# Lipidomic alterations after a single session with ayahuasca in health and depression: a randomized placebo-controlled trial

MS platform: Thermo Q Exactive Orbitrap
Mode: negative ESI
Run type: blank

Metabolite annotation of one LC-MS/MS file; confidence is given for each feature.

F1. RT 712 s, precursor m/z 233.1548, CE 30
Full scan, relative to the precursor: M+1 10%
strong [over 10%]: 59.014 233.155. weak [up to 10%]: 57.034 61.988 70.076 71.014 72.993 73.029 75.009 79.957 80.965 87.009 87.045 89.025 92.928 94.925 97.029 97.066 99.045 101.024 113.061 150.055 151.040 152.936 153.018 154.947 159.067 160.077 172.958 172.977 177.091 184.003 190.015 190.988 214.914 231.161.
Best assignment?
Composition C15H21O2-; not identified further. Confidence 0.98.
Assigned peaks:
  57.034 = C3H5O-
  59.014 = C2H3O2-
  71.014 = C3H3O2-
  73.029 = C3H5O2-
  87.045 = C4H7O2-
  97.029 = C5H5O2-
  97.066 = C6H9O-
  99.045 = C5H7O2-
  113.061 = C6H9O2-
  177.091 = C11H13O2- (C4H8 lost)
  233.155 = C15H21O2- precursor

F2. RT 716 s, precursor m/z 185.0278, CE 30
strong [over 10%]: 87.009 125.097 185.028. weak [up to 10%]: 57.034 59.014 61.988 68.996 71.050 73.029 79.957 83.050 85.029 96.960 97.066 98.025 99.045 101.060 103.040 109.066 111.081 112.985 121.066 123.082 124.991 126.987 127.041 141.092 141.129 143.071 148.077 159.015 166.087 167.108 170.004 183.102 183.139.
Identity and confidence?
Ion C8H9O3S-, likely [M-H]- of C8H10O3S; structure open. Confidence 0.96.
Assigned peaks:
  57.034 = C3H5O-
  59.014 = C2H3O2-
  71.050 = C4H7O-
  73.029 = C3H5O2-
  83.050 = C5H7O-
  85.029 = C4H5O2- (C4H4OS lost)
  87.009 = C3H3O3- (C5H6S lost)
  97.066 = C6H9O- (C2O2S lost)
  99.045 = C5H7O2- (C3H2OS lost)
  103.040 = C4H7O3- (C4H2S lost)
  109.066 = C7H9O- (CO2S lost)
  121.066 = C8H9O- (O2S lost)
  185.028 = C8H9O3S- precursor
Chance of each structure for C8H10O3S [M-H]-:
  4-ethylphenylsulfonic acid, CCc1ccc(S(=O)(=O)O)cc1 10%
  2,4-Dimethylbenzenesulfonic acid, Cc1ccc(S(=O)(=O)O)c(C)c1 4%
  none of these 86%

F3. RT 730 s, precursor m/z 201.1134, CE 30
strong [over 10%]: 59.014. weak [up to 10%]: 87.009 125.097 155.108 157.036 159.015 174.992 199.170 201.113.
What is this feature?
Composition C10H17O4-; not identified further. Confidence 1.00.
Assigned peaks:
  59.014 = C2H3O2-
  125.097 = C8H13O- (C2H4O3 lost)
  201.113 = C10H17O4- precursor

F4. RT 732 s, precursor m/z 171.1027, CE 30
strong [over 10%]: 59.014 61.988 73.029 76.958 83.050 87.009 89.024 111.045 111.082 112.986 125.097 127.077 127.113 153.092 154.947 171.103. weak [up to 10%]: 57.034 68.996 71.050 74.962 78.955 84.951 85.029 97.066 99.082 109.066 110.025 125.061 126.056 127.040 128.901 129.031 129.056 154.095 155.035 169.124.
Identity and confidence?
Composition C9H15O3-; not identified further. Confidence 0.92.
Assigned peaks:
  57.034 = C3H5O-
  59.014 = C2H3O2-
  71.050 = C4H7O-
  73.029 = C3H5O2- (C6H10O lost)
  83.050 = C5H7O- (C4H8O2 lost)
  85.029 = C4H5O2- (C5H10O lost)
  87.009 = C3H3O3- (C6H12 lost)
  89.024 = C3H5O3- (C6H10 lost)
  97.066 = C6H9O- (C3H6O2 lost)
  99.082 = C6H11O- (C3H4O2 lost)
  109.066 = C7H9O- (C2H6O2 lost)
  111.045 = C6H7O2- (C3H8O lost)
  111.082 = C7H11O- (C2H4O2 lost)
  125.061 = C7H9O2- (C2H6O lost)
  125.097 = C8H13O- (CH2O2 lost)
  127.040 = C6H7O3- (C3H8 lost)
  127.077 = C7H11O2- (C2H4O lost)
  127.113 = C8H15O- (CO2 lost)
  129.056 = C6H9O3- (C3H6 lost)
  153.092 = C9H13O2- (H2O lost)
  171.103 = C9H15O3- precursor

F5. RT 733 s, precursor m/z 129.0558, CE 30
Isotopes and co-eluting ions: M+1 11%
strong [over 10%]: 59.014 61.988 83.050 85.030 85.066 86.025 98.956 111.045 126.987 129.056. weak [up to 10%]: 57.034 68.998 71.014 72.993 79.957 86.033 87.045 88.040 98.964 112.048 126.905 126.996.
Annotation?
Composition C6H9O3-; not identified further. Confidence 0.99.
Assigned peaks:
  57.034 = C3H5O- (C3H4O2 lost)
  59.014 = C2H3O2- (C4H6O lost)
  83.050 = C5H7O- (CH2O2 lost)
  85.030 = C4H5O2- (C2H4O lost)
  85.066 = C5H9O- (CO2 lost)
  87.045 = C4H7O2- (C2H2O lost)
  111.045 = C6H7O2- (H2O lost)
  129.056 = C6H9O3- precursor

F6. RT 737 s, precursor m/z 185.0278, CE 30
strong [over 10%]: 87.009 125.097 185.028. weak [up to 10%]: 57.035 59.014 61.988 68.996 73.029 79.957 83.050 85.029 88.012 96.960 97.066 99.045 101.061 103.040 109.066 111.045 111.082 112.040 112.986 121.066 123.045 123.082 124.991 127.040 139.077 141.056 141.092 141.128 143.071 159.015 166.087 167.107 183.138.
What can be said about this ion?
Composition C8H9O3S-; not identified further. Confidence 0.96.
Assigned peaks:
  57.035 = C3H5O-
  59.014 = C2H3O2-
  73.029 = C3H5O2-
  83.050 = C5H7O-
  85.029 = C4H5O2- (C4H4OS lost)
  87.009 = C3H3O3- (C5H6S lost)
  97.066 = C6H9O- (C2O2S lost)
  99.045 = C5H7O2- (C3H2OS lost)
  103.040 = C4H7O3- (C4H2S lost)
  109.066 = C7H9O- (CO2S lost)
  111.045 = C6H7O2- (C2H2OS lost)
  121.066 = C8H9O- (O2S lost)
  185.028 = C8H9O3S- precursor

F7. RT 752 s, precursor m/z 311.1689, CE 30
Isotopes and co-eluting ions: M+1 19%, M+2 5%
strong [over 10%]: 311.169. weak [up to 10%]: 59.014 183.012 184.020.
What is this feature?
Ion C17H27O3S-, likely [M-H]- of C17H28O3S; structure open. Confidence 0.97.
Assigned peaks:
  59.014 = C2H3O2-
  183.012 = C8H7O3S-
  184.020 = C8H8O3S-•
  311.169 = C17H27O3S- precursor
Chance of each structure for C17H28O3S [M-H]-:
  4-undecan-3-ylbenzenesulfonic acid, CCCCCCCCC(CC)c1ccc(S(=O)(=O)O)cc1 13%
  4-undecan-6-ylbenzenesulfonic acid, CCCCCC(CCCCC)c1ccc(S(=O)(=O)O)cc1 11%
  C11-LAS, CCCCCCC(CCCC)c1ccc(S(=O)(=O)O)cc1 7%
  4-undecan-2-ylbenzenesulfonic acid, CCCCCCCCCC(C)c1ccc(S(=O)(=O)O)cc1 7%
  none of these 62%

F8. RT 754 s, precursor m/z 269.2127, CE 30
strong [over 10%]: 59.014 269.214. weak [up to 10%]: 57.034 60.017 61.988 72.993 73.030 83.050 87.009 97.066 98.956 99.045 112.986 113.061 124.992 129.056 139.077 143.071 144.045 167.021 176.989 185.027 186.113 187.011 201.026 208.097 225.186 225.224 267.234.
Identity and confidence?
Composition C16H29O3-; not identified further. Confidence 0.93.
Assigned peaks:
  57.034 = C3H5O-
  59.014 = C2H3O2-
  73.030 = C3H5O2-
  87.009 = C3H3O3-
  97.066 = C6H9O-
  143.071 = C7H11O3-
  225.186 = C14H25O2- (C2H4O lost)
  269.214 = C16H29O3- precursor

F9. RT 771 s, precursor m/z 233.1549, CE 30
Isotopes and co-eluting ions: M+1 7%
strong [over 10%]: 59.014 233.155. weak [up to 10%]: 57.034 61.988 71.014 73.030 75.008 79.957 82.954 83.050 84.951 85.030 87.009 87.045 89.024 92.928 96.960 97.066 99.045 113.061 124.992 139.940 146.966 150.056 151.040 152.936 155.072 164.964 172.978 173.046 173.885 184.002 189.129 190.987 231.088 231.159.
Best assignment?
Composition C15H21O2-; not identified further. Confidence 0.96.
Assigned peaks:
  57.034 = C3H5O-
  59.014 = C2H3O2-
  71.014 = C3H3O2-
  73.030 = C3H5O2-
  83.050 = C5H7O-
  85.030 = C4H5O2-
  87.045 = C4H7O2-
  97.066 = C6H9O-
  99.045 = C5H7O2-
  113.061 = C6H9O2-
  189.129 = C13H17O- (C2H4O lost)
  233.155 = C15H21O2- precursor

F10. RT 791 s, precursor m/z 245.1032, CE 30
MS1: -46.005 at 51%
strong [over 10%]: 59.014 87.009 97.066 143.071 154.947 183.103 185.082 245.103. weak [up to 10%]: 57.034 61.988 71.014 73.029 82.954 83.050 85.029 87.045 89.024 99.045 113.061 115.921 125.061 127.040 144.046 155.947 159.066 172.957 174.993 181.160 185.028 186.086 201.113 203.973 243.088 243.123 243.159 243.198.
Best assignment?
Composition C11H17O6-; not identified further. Confidence 0.90.
Assigned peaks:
  57.034 = C3H5O-
  59.014 = C2H3O2-
  73.029 = C3H5O2-
  87.009 = C3H3O3-
  97.066 = C6H9O-
  99.045 = C5H7O2-
  113.061 = C6H9O2-
  143.071 = C7H11O3-
  159.066 = C7H11O4- (C4H6O2 lost)
  183.103 = C10H15O3- (CH2O3 lost)
  185.082 = C9H13O4- (C2H4O2 lost)
  201.113 = C10H17O4- (CO2 lost)
  245.103 = C11H17O6- precursor

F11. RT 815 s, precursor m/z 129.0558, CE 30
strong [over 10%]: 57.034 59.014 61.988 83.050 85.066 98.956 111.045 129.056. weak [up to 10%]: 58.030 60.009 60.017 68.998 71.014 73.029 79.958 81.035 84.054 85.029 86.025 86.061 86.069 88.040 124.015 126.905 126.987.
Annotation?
Composition C6H9O3-; not identified further. Confidence 1.00.
Assigned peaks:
  57.034 = C3H5O- (C3H4O2 lost)
  59.014 = C2H3O2- (C4H6O lost)
  83.050 = C5H7O- (CH2O2 lost)
  85.029 = C4H5O2- (C2H4O lost)
  85.066 = C5H9O- (CO2 lost)
  111.045 = C6H7O2- (H2O lost)
  129.056 = C6H9O3- precursor

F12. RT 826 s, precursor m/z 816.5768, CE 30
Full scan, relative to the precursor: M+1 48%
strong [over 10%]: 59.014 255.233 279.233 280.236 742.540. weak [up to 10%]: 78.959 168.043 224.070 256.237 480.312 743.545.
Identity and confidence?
phosphatidylcholine; PC 16:0_18:2; C42H80NO8P; [M+CH3COO]-.
Assigned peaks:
  59.014 = C2H3O2-
  168.043 = C4H11NO4P-
  255.233 = C16H31O2-
  279.233 = C18H31O2-
  742.540 = C41H77NO8P- (C3H6O2 lost)

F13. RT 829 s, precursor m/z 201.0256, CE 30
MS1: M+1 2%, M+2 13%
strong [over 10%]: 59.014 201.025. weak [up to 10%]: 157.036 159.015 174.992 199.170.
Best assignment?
Unassigned.

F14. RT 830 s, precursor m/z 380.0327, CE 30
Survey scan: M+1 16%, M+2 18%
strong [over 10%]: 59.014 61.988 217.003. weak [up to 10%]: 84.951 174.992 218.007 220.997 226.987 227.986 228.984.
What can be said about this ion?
The ion is best explained as C16H9F3N3O3S-.
Assigned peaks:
  59.014 = C2H3O2-
